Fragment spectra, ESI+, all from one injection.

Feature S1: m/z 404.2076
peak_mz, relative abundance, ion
387.182, 100, C22H27O6+ (NH3 lost)
105.070, 44, C8H9+
404.209, 38, precursor
121.064, 31, C8H9O+
267.123, 21, C14H19O5+ (C8H11NO lost)
147.064, 8, C6H11O4+
129.054, 5, C6H9O3+
93.069, 5, C7H9+
281.105, 4, 
369.170, 4, 
69.034, 4, 
Result: Likely formula C22H26O6 ([M+NH4]+, ion C22H30NO6+). Eluted at 29 s.
Chance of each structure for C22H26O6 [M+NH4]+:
- 0.47 Cc1ccc(C2OC3COC(c4ccc(C)cc4)OC3C(C(O)CO)O2)cc1
- 0.06 Cc1cccc(C2OC3COC(c4cccc(C)c4)OC3C(C(O)CO)O2)c1
- 0.05 Cc1ccccc1C1OC2COC(c3ccccc3C)OC2C(C(O)CO)O1
- 0.04 Cc1ccc(C2OCC(C3OC(c4ccc(C)cc4)OC3C(O)CO)O2)cc1
- 0.38 not listed

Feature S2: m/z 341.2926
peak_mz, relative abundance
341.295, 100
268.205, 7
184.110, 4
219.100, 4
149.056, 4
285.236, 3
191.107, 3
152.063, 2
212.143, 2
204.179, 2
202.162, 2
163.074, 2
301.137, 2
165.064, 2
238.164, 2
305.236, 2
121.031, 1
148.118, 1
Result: No confident match or formula. Eluted at 47 s.

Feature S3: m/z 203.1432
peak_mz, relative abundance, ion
203.143, 100, precursor
107.049, 43, C7H7O+ (C7H12 lost)
135.080, 39, C9H11O+ (C5H8 lost)
133.064, 15, C9H9O+ (C5H10 lost)
81.070, 12, C6H9+ (C8H10O lost)
175.111, 6, C12H15O+ (C2H4 lost)
77.040, 6, 
161.095, 5, 
120.056, 4, 
79.054, 4, C6H7+ (C8H12O lost)
105.069, 3, C8H9+ (C6H10O lost)
121.064, 3, C8H9O+ (C6H10 lost)
149.095, 2, C10H13O+ (C4H6 lost)
147.078, 2, 
145.064, 2, 
131.049, 1, 
55.057, 1, 
115.054, 1, 
Result: Ion formula C14H19O+; adduct and structure open. Eluted at 49 s.

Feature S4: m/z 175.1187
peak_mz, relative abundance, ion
175.119, 100, precursor
70.066, 52, 
116.070, 14, C5H10NO2+ from *CCCC(N)C(=O)O
130.098, 13, C5H12N3O+ (CH3NO lost)
158.092, 12, C6H12N3O2+ (NH3 lost)
60.058, 9, 
157.103, 3, 
112.088, 3, 
71.051, 2, 
115.088, 2, 
Result: Arginine, C6H14N4O2, [M+H]+, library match (level 2). SMILES N=C(N)NCCCC(N)C(=O)O. Compound class: Carboxylic acids and derivatives. Eluted at 59 s.

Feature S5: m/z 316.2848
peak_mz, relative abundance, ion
281.247, 100, C18H33O2+ (H2O + NH3 lost)
316.285, 85, precursor
299.259, 55, C18H35O3+ (NH3 lost)
212.237, 23, C14H30N+ (C4H8O3 lost)
263.232, 19, 
299.225, 13, 
267.194, 11, 
253.250, 11, 
257.233, 10, 
249.184, 10, 
256.967, 9, 
123.083, 9, 
245.219, 8, 
280.254, 5, 
123.117, 5, C9H15+ (C9H23NO3 lost)
95.086, 5, C7H11+
97.098, 5, 
119.087, 4, 
Result: Ion formula C18H38NO3+; adduct and structure open. Eluted at 60 s.

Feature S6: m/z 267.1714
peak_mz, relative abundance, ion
98.984, 100, H4O4P+ (C12H24 lost)
267.172, 61, precursor
211.109, 29, C8H20O4P+ from *OP(=O)(OCCCC)OCCCC
155.046, 23, C4H12O4P+ (C8H16 lost)
80.973, 5, H2O3P+ (C12H26O lost)
Result: [M+H]+ of C12H27O4P: Tributyl phosphate, CCCCOP(=O)(OCCCC)OCCCC. Class: Organic phosphoric acids and derivatives. Eluted at 67 s.
Chance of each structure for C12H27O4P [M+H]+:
- 0.92 Tributyl phosphate, CCCCOP(=O)(OCCCC)OCCCC
- 0.08 not listed

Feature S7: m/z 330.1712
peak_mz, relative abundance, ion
149.023, 100, C8H5O3+ (C11H19NO lost)
313.144, 97, C19H21O4+ (NH3 lost)
91.055, 66, C7H7+
205.086, 39, C12H13O3+ (C7H11NO lost)
289.153, 8, 
239.070, 7, 
330.170, 6, precursor
295.262, 4, 
313.233, 4, 
Result: Benzyl butyl phthalate, CCCCOC(=O)c1ccccc1C(=O)OCc1ccccc1 or a close isomer (C19H20O4, [M+NH4]+). Class: Benzene and substituted derivatives. Eluted at 67 s.
Chance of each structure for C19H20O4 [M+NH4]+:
- 0.99 Benzyl butyl phthalate, CCCCOC(=O)c1ccccc1C(=O)OCc1ccccc1
- 0.01 not listed

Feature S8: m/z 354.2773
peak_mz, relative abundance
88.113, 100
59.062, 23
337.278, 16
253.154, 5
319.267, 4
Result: Unknown. Eluted at 68 s.

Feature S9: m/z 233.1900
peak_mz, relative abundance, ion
135.080, 100, C9H11O+ (C7H14 lost)
107.049, 85, C7H7O+ (C9H18 lost)
163.111, 75, C11H15O+ (C5H10 lost)
233.190, 74, precursor
149.096, 19, C10H13O+ (C6H12 lost)
121.065, 13, C8H9O+ (C8H16 lost)
177.128, 11, C12H17O+ (C4H8 lost)
77.039, 6, C6H5+ (C10H20O lost)
149.060, 3, 
69.071, 3, 
Result: Ion formula C16H25O+; adduct and structure open. Eluted at 69 s.
Chance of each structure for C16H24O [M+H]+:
- 0.06 6-ethoxy-1,1,4,4-tetramethyl-2,3-dihydronaphthalene, CCOc1ccc2c(c1)C(C)(C)CCC2(C)C
- 0.05 3-ethyl-5,5,8,8-tetramethyl-6,7-dihydronaphthalen-2-ol, CCc1cc2c(cc1O)C(C)(C)CCC2(C)C
- 0.89 not listed

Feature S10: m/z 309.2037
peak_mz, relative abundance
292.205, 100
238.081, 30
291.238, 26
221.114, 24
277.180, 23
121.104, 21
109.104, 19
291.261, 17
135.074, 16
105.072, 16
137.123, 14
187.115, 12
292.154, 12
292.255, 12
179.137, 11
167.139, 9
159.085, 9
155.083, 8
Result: Unknown. Eluted at 69 s.

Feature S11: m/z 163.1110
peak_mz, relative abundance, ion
107.049, 100, C7H7O+ (C4H8 lost)
163.112, 70, precursor
135.080, 34, C9H11O+ (C2H4 lost)
77.038, 15, C6H5+ (C5H10O lost)
79.056, 5, 
Result: Ion formula C11H15O+; adduct and structure open. Eluted at 77 s.

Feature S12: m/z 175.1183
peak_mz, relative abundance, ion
175.117, 100, precursor
70.066, 43, C4H8N+ (C2H7N3O2 lost)
116.070, 14, C5H10NO2+ from *CCCC(N)C(=O)O
158.093, 11, C6H12N3O2+ (NH3 lost)
130.099, 10, 
60.057, 8, 
112.087, 3, C5H10N3+ (CH5NO2 lost)
157.104, 2, 
115.085, 2, 
98.060, 2, C5H8NO+ (CH7N3O lost)
Result: [M+H]+, C6H14N4O2, N=C(N)NCCCC(N)C(=O)O, Arginine [level 2]. Class: Carboxylic acids and derivatives. Eluted at 82 s.

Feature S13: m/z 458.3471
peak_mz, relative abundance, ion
458.348, 100, precursor
441.323, 59, C25H45O6+ (NH3 lost)
315.181, 30, C16H27O6+ (C9H21N lost)
291.232, 5, 
165.092, 4, C10H13O2+
121.065, 3, C8H9O+
133.086, 3, 
247.209, 3, 
209.118, 2, C12H17O3+
297.296, 2, 
88.113, 2, 
335.264, 2, 
89.061, 2, 
Result: Likely formula C25H44O6 ([M+NH4]+, ion C25H48NO6+). Class: Benzene and substituted derivatives. Eluted at 88 s.
Chance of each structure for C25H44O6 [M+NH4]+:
- 0.50 CCCCCCC(C)(C)c1ccc(OCCOCCOCCOCCOCCO)cc1
- 0.06 CCCCCCCCCc1ccc(OCCOCCOCCOCCOCCO)cc1
- 0.04 CCC(C)CCC(CC)c1ccc(OCCOCCOCCOCCOCCO)cc1
- 0.04 CCCCCC(C)(CC)c1ccc(OCCOCCOCCOCCOCCO)cc1
- 0.36 not listed

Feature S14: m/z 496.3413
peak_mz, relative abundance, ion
496.340, 100, precursor
184.073, 35, C5H15NO4P+
478.330, 17, C24H49NO6P+ (H2O lost)
104.107, 8, C5H14NO+
313.274, 2, C19H37O3+ (C5H14NO4P lost)
124.999, 2, C2H6O4P+
494.760, 1, 
86.097, 1, 
Result: [M+H]+ of LPC 16:0, C24H50NO7P (rule-based lipid annotation). Eluted at 97 s.

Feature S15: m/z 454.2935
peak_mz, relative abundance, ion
454.292, 100, precursor
313.273, 79, C19H37O3+ (C2H8NO4P lost)
436.284, 18, C21H43NO6P+ (H2O lost)
282.280, 4, C18H36NO+ (C3H9O6P lost)
393.242, 3, C19H38O6P+ (C2H7NO lost)
419.345, 2, 
Result: Lipid: LPE 16:0 (C21H44NO7P, [M+H]+). Eluted at 99 s.

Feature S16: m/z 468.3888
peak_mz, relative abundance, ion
468.391, 100, precursor
451.364, 48, C24H51O7+ (NH3 lost)
283.176, 23, C12H27O7+ (C12H27N lost)
133.086, 7, 
408.254, 6, 
89.059, 6, 
177.111, 5, 
433.369, 4, 
327.290, 3, 
426.355, 3, 
102.127, 3, 
257.255, 2, 
Result: Likely formula C24H50O7 ([M+NH4]+, ion C24H54NO7+). Class: Organooxygen compounds. Eluted at 107 s.
Chance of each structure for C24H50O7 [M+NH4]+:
- 0.45 Hexaethylene glycol monododecyl ether, CCCCCCCCCCCCOCCOCCOCCOCCOCCOCCO
- 0.04 CCCCCCCCCCC(C)OCCOCCOCCOCCOCCOCCO (in silico)
- 0.03 CCCCCCCC(CCCC)OCCOCCOCCOCCOCCOCCO
- 0.48 not listed

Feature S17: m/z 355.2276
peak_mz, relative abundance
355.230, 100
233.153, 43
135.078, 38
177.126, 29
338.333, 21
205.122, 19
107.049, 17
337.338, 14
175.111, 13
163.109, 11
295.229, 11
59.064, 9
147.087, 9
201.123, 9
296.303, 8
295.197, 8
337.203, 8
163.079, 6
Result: Unassigned. Eluted at 108 s.

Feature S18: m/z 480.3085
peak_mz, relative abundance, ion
339.289, 100, C21H39O3+ (C2H8NO4P lost)
480.310, 97, precursor
462.296, 18, C23H45NO6P+ (H2O lost)
308.294, 4, 
Result: Level 3: LPE 18:1 | C23H46NO7P | [M+H]+. Eluted at 109 s.

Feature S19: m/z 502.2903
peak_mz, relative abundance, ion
502.288, 100, precursor
459.247, 33, C21H41NaO7P+ (C2H5N lost)
485.289, 18, 
441.233, 7, 
339.289, 5, C21H39O3+ (C2H7NNaO4P lost)
133.101, 5, 
443.244, 3, 
337.200, 3, 
189.111, 3, 
171.099, 2, 
485.353, 2, 
443.268, 2, 
149.095, 1, 
422.380, 1, 
120.968, 1, C2H2O4P+
164.006, 1, 
Result: [M+Na]+ of C23H46NO7P. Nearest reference: LPE 18:1; the fit is partial. Compound class: lysophosphatidylethanolamine. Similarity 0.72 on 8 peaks. Eluted at 112 s.

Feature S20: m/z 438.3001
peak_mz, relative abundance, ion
438.299, 100, precursor
266.284, 29, C18H36N+ (C3H9O6P lost)
284.294, 13, C18H38NO+ (C3H7O5P lost)
420.288, 12, C21H43NO5P+ (H2O lost)
421.354, 3, 
364.261, 3, C18H39NO4P+ (C3H6O2 lost)
239.149, 1, 
395.254, 1, 
155.009, 1, C3H8O5P+
Result: Lipid LPE O-16:1 (C21H44NO6P, [M+H]+), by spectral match. Belongs to ether lysophosphatidylethanolamine. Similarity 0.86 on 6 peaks. Eluted at 119 s.

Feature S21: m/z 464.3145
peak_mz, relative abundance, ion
464.314, 100, precursor
292.300, 31, C20H38N+ (C3H9O6P lost)
310.311, 20, C20H40NO+ (C3H7O5P lost)
446.304, 18, C23H45NO5P+ (H2O lost)
390.276, 5, C20H41NO4P+ (C3H6O2 lost)
Result: Lipid LPE O-18:2 (C23H46NO6P, [M+H]+); chains and positions are not fixed. Eluted at 132 s.

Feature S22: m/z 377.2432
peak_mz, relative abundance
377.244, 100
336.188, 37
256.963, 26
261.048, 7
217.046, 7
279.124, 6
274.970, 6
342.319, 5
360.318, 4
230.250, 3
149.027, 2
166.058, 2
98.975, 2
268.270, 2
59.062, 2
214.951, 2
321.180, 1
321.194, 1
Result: No annotation. Eluted at 152 s.

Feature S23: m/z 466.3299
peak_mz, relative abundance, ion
466.330, 100, precursor
294.316, 36, C20H40N+ (C3H9O6P lost)
312.326, 18, C20H42NO+ (C3H7O5P lost)
448.319, 17, C23H47NO5P+ (H2O lost)
392.294, 4, C20H43NO4P+ (C3H6O2 lost)
423.284, 2, 
155.009, 1, 
Result: Likely formula C23H48NO6P ([M+H]+, ion C23H49NO6P+). Class: Glycerophospholipids. Eluted at 173 s.

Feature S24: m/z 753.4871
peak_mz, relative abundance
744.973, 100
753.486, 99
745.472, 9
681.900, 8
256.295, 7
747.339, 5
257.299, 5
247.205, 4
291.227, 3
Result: Not annotated. Eluted at 174 s.

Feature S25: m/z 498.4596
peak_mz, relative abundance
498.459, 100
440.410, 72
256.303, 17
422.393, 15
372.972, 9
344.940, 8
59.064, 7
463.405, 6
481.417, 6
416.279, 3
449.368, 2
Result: Unassigned. Eluted at 182 s.

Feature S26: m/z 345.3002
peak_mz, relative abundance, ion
327.290, 100, C20H39O3+ (H2O lost)
345.303, 37, precursor
253.252, 26, C17H33O+ (C3H8O3 lost)
271.264, 5, C17H35O2+ (C3H6O2 lost)
328.083, 4, 
95.087, 4, 
71.086, 3, 
57.073, 3, 
Result: Ion formula C20H41O4+; adduct and structure open. Class: Glycerolipids. Eluted at 188 s.

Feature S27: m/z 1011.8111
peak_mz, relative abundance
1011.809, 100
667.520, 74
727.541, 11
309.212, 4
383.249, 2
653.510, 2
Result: No annotation. Eluted at 195 s.

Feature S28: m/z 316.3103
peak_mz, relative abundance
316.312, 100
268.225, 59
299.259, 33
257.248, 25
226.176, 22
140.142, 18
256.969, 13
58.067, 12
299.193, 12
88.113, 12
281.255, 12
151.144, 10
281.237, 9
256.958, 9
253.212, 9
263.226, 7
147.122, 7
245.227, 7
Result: Not annotated. Eluted at 201 s.

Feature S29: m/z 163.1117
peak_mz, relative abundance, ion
163.111, 100, precursor
107.050, 83, C7H7O+ (C4H8 lost)
135.081, 34, C9H11O+ (C2H4 lost)
77.040, 19, C6H5+ (C5H10O lost)
105.033, 9, C7H5O+ (C4H10 lost)
79.057, 7, 
Result: Ion formula C11H15O+; adduct and structure open. Eluted at 204 s.

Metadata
Organism: Mus musculus
Study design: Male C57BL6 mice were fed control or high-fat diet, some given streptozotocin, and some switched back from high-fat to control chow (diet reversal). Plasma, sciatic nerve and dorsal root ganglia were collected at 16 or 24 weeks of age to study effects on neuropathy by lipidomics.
Strain: C57BL/6
Time: 24 weeks of age
Material: dorsal root ganglia
Treatment: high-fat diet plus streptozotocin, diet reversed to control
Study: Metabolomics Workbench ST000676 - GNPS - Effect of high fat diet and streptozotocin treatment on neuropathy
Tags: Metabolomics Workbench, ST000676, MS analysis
